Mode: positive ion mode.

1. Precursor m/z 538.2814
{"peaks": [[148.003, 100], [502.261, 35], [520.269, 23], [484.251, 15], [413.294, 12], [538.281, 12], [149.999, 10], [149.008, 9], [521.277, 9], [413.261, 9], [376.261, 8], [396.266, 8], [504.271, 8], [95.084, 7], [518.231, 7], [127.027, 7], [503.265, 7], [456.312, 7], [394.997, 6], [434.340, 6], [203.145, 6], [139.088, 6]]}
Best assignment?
Likely formula C26H45NO7S ([M+Na]+, ion C26H45NNaO7S+). Class: Steroids and steroid derivatives. It comes off at 4.4 min.
Peak assignments: m/z 149.999 C5H5NNaOS+; m/z 203.145 C11H23OS+; m/z 520.269 C26H43NNaO6S+ loss of H2O; m/z 538.281 precursor
Structure candidates for C26H45NO7S [M+Na]+, most likely first: 8% taurohyocholic acid, CC(CCC(=O)NCCS(=O)(=O)O)C1CCC2C3C(O)C(O)C4CC(O)CCC4(C)C3CCC12C; 4% CC(CCC(=O)NCCS(=O)(=O)O)C1CCC2C3C(O)CC4CC(O)CCC4(C)C3(O)CCC12C; 88% none of these

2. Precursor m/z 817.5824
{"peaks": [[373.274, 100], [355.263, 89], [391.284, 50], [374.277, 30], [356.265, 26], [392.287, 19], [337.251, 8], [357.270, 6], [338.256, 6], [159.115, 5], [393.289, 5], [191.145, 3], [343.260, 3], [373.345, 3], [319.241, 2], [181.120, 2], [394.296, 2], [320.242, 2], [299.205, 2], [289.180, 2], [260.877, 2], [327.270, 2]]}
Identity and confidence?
The ion is C48H81O10+. It comes off at 5.3 min.
Peak assignments: m/z 337.251 C24H33O+; m/z 355.263 C24H35O2+; m/z 373.274 C24H37O3+; m/z 391.284 C24H39O4+

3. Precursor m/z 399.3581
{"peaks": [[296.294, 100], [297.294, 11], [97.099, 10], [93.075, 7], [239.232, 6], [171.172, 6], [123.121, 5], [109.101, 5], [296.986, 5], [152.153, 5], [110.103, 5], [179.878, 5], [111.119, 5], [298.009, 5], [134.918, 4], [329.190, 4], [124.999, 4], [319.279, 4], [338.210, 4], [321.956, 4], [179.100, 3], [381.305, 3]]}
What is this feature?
Likely formula C23H46N2O3 ([M+H]+, ion C23H47N2O3+). Class: Carboxylic acids and derivatives. It comes off at 6.7 min.
Peak assignments: m/z 109.101 C8H13+; m/z 296.294 C19H38NO+ loss of C4H9NO2
Structure candidates for C23H46N2O3 [M+H]+, most likely first: 49% pendecamaine, CCCCCCCCCCCCCCCC(=O)NCCC[N+](C)(C)CC(=O)[O-]; 51% none of these

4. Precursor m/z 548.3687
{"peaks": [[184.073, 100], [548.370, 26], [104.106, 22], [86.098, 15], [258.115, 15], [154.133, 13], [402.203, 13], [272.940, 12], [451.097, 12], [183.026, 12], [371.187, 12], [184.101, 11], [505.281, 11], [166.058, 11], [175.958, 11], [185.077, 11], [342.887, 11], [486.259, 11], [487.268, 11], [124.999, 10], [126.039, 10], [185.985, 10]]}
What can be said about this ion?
Fragments are those of a lysophosphatidylcholine. Mass fits LPC 20:2, C28H54NO7P, as [M+H]+. It comes off at 7.2 min.
Peak assignments: m/z 124.999 C2H6O4P+; m/z 184.073 C5H15NO4P+

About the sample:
Source: Mus musculus
Acquired on: maXis
Sample metadata: health: healthy; genotype: germ free; method: extraction ethanol-water (9:1); C18 positive ESI; sex: female; extract: ethanol-water (9:1)
Study: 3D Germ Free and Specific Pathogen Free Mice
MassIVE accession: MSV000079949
